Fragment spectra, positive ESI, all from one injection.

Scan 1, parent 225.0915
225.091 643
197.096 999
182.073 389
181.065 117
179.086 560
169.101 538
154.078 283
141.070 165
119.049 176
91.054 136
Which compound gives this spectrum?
The ion is C15H13O2+. Estimated probability 0.99. It comes off at 166 s.
Peak assignments: 91.054 C7H7+; 119.049 C8H7O+; 141.070 C11H9+; 169.101 C13H13+; 179.086 C14H11+; 181.065 C13H9O+; 197.096 C14H13O+; 225.091 C15H13O2+ precursor

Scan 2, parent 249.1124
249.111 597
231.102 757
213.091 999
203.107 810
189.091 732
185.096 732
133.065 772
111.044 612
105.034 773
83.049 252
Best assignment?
Ion C14H17O4+, likely [M+H]+ of C14H16O4; structure open. Estimated probability 0.87. It comes off at 175 s.
Peak assignments: 83.049 C5H7O+; 105.034 C7H5O+; 111.044 C6H7O2+; 133.065 C9H9O+; 185.096 C13H13O+; 189.091 C12H13O2+; 203.107 C13H15O2+; 213.091 C14H13O2+; 231.102 C14H15O3+; 249.111 C14H17O4+ precursor

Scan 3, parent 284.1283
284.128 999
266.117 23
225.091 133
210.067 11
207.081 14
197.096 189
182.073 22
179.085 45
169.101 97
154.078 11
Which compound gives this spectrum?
Ion C17H18NO3+, likely [M+H]+ of C17H17NO3; structure open. Estimated probability 0.73. It comes off at 164 s.
Peak assignments: 169.101 C13H13+; 179.085 C14H11+; 197.096 C14H13O+; 207.081 C15H11O+; 225.091 C15H13O2+; 266.117 C17H16NO2+; 284.128 C17H18NO3+ precursor

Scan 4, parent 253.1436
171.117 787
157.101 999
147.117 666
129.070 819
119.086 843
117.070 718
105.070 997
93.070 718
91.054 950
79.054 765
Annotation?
The ion is C14H21O4+. Estimated probability 1.00. It comes off at 190 s.
Peak assignments: 79.054 C6H7+; 91.054 C7H7+; 93.070 C7H9+; 105.070 C8H9+; 117.070 C9H9+; 119.086 C9H11+; 129.070 C10H9+; 147.117 C11H15+; 157.101 C12H13+; 171.117 C13H15+

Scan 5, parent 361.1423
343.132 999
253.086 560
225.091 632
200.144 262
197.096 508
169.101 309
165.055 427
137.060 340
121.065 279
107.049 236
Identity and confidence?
The ion is C23H21O4+. Possibly formed in the source. Estimated probability 0.99. It comes off at 214 s.
Peak assignments: 107.049 C7H7O+; 121.065 C8H9O+; 137.060 C8H9O2+; 165.055 C9H9O3+; 169.101 C13H13+; 197.096 C14H13O+; 225.091 C15H13O2+; 253.086 C16H13O3+; 343.132 C23H19O3+

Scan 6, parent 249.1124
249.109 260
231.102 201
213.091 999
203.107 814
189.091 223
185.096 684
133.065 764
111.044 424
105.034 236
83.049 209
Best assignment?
Ion C14H17O4+, likely [M+H]+ of C14H16O4; structure open. Estimated probability 0.87. It comes off at 181 s.
Peak assignments: 83.049 C5H7O+; 105.034 C7H5O+; 111.044 C6H7O2+; 133.065 C9H9O+; 185.096 C13H13O+; 189.091 C12H13O2+; 203.107 C13H15O2+; 213.091 C14H13O2+; 231.102 C14H15O3+

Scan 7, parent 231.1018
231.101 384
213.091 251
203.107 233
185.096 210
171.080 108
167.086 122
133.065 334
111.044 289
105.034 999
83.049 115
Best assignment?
The ion is C14H15O3+. Estimated probability 1.00. It comes off at 177 s.
Peak assignments: 83.049 C5H7O+; 105.034 C7H5O+; 111.044 C6H7O2+; 133.065 C9H9O+; 167.086 C13H11+; 171.080 C12H11O+; 185.096 C13H13O+; 203.107 C13H15O2+; 213.091 C14H13O2+; 231.101 C14H15O3+ precursor

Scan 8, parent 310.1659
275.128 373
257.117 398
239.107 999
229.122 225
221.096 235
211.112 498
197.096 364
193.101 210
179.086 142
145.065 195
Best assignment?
Ion C16H24NO5+, likely [M+NH4]+ of C16H20O5; structure open. Estimated probability 0.91. It comes off at 178 s.
Peak assignments: 145.065 C10H9O+; 179.086 C14H11+; 193.101 C15H13+; 197.096 C14H13O+; 211.112 C15H15O+; 221.096 C16H13O+; 229.122 C15H17O2+; 239.107 C16H15O2+; 257.117 C16H17O3+; 275.128 C16H19O4+

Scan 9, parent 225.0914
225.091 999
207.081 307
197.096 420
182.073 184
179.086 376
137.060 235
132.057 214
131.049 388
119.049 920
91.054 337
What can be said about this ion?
Best ion formula, uncertain: C15H13O2+. Possibly formed in the source. Estimated probability 0.86. It comes off at 204 s.
Peak assignments: 91.054 C7H7+; 119.049 C8H7O+; 131.049 C9H7O+; 137.060 C8H9O2+; 179.086 C14H11+; 197.096 C14H13O+; 207.081 C15H11O+; 225.091 C15H13O2+ precursor

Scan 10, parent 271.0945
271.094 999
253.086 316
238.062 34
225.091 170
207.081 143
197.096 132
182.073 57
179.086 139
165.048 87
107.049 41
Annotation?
Ion C14H16NaO4+, likely [M+Na]+ of C14H16O4; structure open. Estimated probability 0.93. It comes off at 175 s.
Peak assignments: 107.049 C7H7O+; 179.086 C14H11+; 197.096 C14H13O+; 253.086 C14H14NaO3+; 271.094 C14H16NaO4+ precursor

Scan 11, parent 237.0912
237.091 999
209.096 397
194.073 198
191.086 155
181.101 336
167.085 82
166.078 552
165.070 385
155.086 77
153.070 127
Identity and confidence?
The ion is C16H13O2+. Estimated probability 1.00. It comes off at 159 s.
Peak assignments: 153.070 C12H9+; 155.086 C12H11+; 165.070 C13H9+; 167.085 C13H11+; 181.101 C14H13+; 191.086 C15H11+; 209.096 C15H13O+; 237.091 C16H13O2+ precursor

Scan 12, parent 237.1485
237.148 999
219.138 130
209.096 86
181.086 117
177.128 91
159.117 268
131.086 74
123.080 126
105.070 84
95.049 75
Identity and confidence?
The ion is C14H21O3+. Estimated probability 1.00. It comes off at 201 s.
Peak assignments: 95.049 C6H7O+; 105.070 C8H9+; 123.080 C8H11O+; 131.086 C10H11+; 159.117 C12H15+; 177.128 C12H17O+; 181.086 C10H13O3+; 219.138 C14H19O2+; 237.148 C14H21O3+ precursor

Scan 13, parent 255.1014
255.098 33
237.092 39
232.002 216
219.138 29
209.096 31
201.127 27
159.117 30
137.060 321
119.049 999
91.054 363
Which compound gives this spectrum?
The ion is C16H15O3+. Estimated probability 1.00. It comes off at 172 s.
Peak assignments: 91.054 C7H7+; 119.049 C8H7O+; 137.060 C8H9O2+

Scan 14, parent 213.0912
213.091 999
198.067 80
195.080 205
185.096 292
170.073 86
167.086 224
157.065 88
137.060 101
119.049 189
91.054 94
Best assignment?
The ion is C14H13O2+. Estimated probability 1.00. It comes off at 184 s.
Peak assignments: 91.054 C7H7+; 119.049 C8H7O+; 137.060 C8H9O2+; 157.065 C11H9O+; 167.086 C13H11+; 185.096 C13H13O+; 195.080 C14H11O+; 213.091 C14H13O2+ precursor

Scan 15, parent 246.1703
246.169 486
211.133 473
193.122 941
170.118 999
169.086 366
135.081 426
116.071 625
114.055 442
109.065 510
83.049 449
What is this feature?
The ion is C12H24NO4+. Estimated probability 1.00. It comes off at 161 s.
Peak assignments: 83.049 C5H7O+; 109.065 C7H9O+; 135.081 C9H11O+; 169.086 C9H13O3+; 170.118 C9H16NO2+; 193.122 C12H17O2+; 211.133 C12H19O3+; 246.169 C12H24NO4+ precursor

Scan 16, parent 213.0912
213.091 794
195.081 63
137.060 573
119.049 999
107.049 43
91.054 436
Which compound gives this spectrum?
The ion is C14H13O2+. Estimated probability 1.00. It comes off at 159 s.
Peak assignments: 91.054 C7H7+; 107.049 C7H7O+; 119.049 C8H7O+; 137.060 C8H9O2+; 195.081 C14H11O+; 213.091 C14H13O2+ precursor

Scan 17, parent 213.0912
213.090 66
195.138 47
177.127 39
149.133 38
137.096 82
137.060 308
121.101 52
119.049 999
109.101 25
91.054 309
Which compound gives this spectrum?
The ion is C14H13O2+. Estimated probability 1.00. It comes off at 202 s.
Ranked candidates: stilbene-4,4'-diol, Oc1ccc(C=Cc2ccc(O)cc2)cc1 as [M+H]+ 0.06; OCc1ccc(O)c(Cc2ccc(O)cc2)c1 as [M+H-H2O]+ 0.05; not listed 0.89
Peak assignments: 91.054 C7H7+; 119.049 C8H7O+; 137.060 C8H9O2+; 213.090 C14H13O2+ precursor

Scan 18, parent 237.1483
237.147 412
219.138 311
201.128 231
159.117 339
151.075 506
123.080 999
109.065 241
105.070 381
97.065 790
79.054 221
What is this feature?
The ion is C14H21O3+. Estimated probability 1.00. It comes off at 179 s.
Ranked candidates for C14H20O3 [M+H]+: CC(=O)C=C(C)C12OOC(C=C1C)CC2(C)C 0.10; not listed 0.90
Peak assignments: 79.054 C6H7+; 97.065 C6H9O+; 105.070 C8H9+; 109.065 C7H9O+; 123.080 C8H11O+; 151.075 C9H11O2+; 159.117 C12H15+; 201.128 C14H17O+; 219.138 C14H19O2+; 237.147 C14H21O3+ precursor

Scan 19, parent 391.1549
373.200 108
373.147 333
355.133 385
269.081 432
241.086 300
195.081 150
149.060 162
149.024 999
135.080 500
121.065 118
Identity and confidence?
Ion C24H23O5+, likely [M+H]+ of C24H22O5; structure open. Estimated probability 0.94. It comes off at 197 s.
Peak assignments: 121.065 C8H9O+; 135.080 C9H11O+; 149.024 C8H5O3+; 149.060 C9H9O2+; 195.081 C14H11O+; 241.086 C15H13O3+; 269.081 C16H13O4+; 355.133 C24H19O3+; 373.147 C24H21O4+

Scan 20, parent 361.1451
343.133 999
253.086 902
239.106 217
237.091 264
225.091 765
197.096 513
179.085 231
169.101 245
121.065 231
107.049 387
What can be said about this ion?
The ion is C23H21O4+. Possibly formed in the source. Estimated probability 0.99. It comes off at 188 s.
Peak assignments: 107.049 C7H7O+; 121.065 C8H9O+; 169.101 C13H13+; 179.085 C14H11+; 197.096 C14H13O+; 225.091 C15H13O2+; 237.091 C16H13O2+; 239.106 C16H15O2+; 253.086 C16H13O3+; 343.133 C23H19O3+

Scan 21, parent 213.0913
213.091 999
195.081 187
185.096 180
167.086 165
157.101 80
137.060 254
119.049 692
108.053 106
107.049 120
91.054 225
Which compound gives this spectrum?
The ion is C14H13O2+. Estimated probability 1.00. It comes off at 196 s.
Peak assignments: 91.054 C7H7+; 107.049 C7H7O+; 119.049 C8H7O+; 137.060 C8H9O2+; 157.101 C12H13+; 167.086 C13H11+; 185.096 C13H13O+; 195.081 C14H11O+; 213.091 C14H13O2+ precursor

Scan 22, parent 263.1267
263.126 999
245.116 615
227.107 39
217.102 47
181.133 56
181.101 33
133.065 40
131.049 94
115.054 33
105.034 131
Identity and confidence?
The ion is C15H19O4+. Estimated probability 0.96. It comes off at 174 s.
Peak assignments: 105.034 C7H5O+; 115.054 C9H7+; 131.049 C9H7O+; 133.065 C9H9O+; 181.101 C14H13+; 227.107 C15H15O2+; 245.116 C15H17O3+; 263.126 C15H19O4+ precursor

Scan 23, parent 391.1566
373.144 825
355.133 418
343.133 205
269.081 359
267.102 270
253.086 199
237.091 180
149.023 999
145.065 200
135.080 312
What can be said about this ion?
Ion C24H23O5+, likely [M+H]+ of C24H22O5; structure open. Estimated probability 0.96. It comes off at 185 s.
Peak assignments: 135.080 C9H11O+; 145.065 C10H9O+; 149.023 C8H5O3+; 237.091 C16H13O2+; 253.086 C16H13O3+; 267.102 C17H15O3+; 269.081 C16H13O4+; 343.133 C23H19O3+; 355.133 C24H19O3+; 373.144 C24H21O4+

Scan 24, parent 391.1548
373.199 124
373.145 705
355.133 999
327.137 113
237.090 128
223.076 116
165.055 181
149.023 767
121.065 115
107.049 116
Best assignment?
Ion C24H23O5+, likely [M+H]+ of C24H22O5; structure open. Estimated probability 0.95. It comes off at 207 s.
Peak assignments: 107.049 C7H7O+; 121.065 C8H9O+; 149.023 C8H5O3+; 165.055 C9H9O3+; 223.076 C15H11O2+; 237.090 C16H13O2+; 327.137 C23H19O2+; 355.133 C24H19O3+; 373.145 C24H21O4+

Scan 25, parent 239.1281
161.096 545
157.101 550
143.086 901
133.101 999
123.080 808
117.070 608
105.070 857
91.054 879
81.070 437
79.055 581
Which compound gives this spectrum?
Ion C13H19O4+, likely [M+H]+ of C13H18O4; structure open. Estimated probability 0.83. It comes off at 185 s.
Ranked candidates for C13H18O4 [M+H]+: CC=CC(O)C=CC1C(O)CC2OC(=O)CC21 0.04; not listed 0.96
Peak assignments: 79.055 C6H7+; 81.070 C6H9+; 91.054 C7H7+; 105.070 C8H9+; 117.070 C9H9+; 123.080 C8H11O+; 133.101 C10H13+; 143.086 C11H11+; 157.101 C12H13+; 161.096 C11H13O+

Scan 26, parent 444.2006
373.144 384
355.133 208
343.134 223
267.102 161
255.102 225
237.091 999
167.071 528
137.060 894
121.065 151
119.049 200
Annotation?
Ion C24H30NO7+, likely [M+NH4]+ of C24H26O7; structure open. Class: Benzene and substituted derivatives. Estimated probability 0.97. It comes off at 202 s.
Peak assignments: 119.049 C8H7O+; 121.065 C8H9O+; 137.060 C8H9O2+; 167.071 C9H11O3+; 237.091 C16H13O2+; 255.102 C16H15O3+; 267.102 C17H15O3+; 343.134 C23H19O3+; 355.133 C24H19O3+; 373.144 C24H21O4+

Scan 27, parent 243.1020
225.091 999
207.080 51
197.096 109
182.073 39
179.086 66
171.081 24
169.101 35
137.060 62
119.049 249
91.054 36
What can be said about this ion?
The ion is C15H15O3+. Estimated probability 1.00. It comes off at 173 s.
Peak assignments: 119.049 C8H7O+; 137.060 C8H9O2+; 179.086 C14H11+; 197.096 C14H13O+; 207.080 C15H11O+; 225.091 C15H13O2+

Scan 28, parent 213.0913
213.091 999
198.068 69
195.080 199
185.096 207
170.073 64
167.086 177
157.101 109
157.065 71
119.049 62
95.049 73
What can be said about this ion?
The ion is C14H13O2+. Estimated probability 1.00. It comes off at 191 s.
Peak assignments: 95.049 C6H7O+; 119.049 C8H7O+; 157.065 C11H9O+; 157.101 C12H13+; 167.086 C13H11+; 185.096 C13H13O+; 195.080 C14H11O+; 213.091 C14H13O2+ precursor

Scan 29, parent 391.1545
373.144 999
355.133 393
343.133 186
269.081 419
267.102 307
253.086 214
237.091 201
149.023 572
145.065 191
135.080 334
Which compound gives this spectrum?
Ion C24H23O5+, likely [M+H]+ of C24H22O5; structure open. Estimated probability 0.96. It comes off at 187 s.
Peak assignments: 135.080 C9H11O+; 145.065 C10H9O+; 149.023 C8H5O3+; 237.091 C16H13O2+; 253.086 C16H13O3+; 267.102 C17H15O3+; 269.081 C16H13O4+; 343.133 C23H19O3+; 355.133 C24H19O3+; 373.144 C24H21O4+

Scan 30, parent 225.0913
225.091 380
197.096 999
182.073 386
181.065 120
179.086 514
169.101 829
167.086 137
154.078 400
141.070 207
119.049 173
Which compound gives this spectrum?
The ion is C15H13O2+. Estimated probability 0.99. It comes off at 177 s.
Peak assignments: 119.049 C8H7O+; 141.070 C11H9+; 167.086 C13H11+; 169.101 C13H13+; 179.086 C14H11+; 181.065 C13H9O+; 197.096 C14H13O+; 225.091 C15H13O2+ precursor

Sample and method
Organism or sample type: Marinobacter
Acquired on: Q Exactive
Study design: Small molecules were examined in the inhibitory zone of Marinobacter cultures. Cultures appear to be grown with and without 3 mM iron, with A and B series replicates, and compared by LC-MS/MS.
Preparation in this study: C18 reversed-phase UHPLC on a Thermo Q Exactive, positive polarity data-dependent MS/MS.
Dataset: Bacterial inhibitory zone exp 20190118
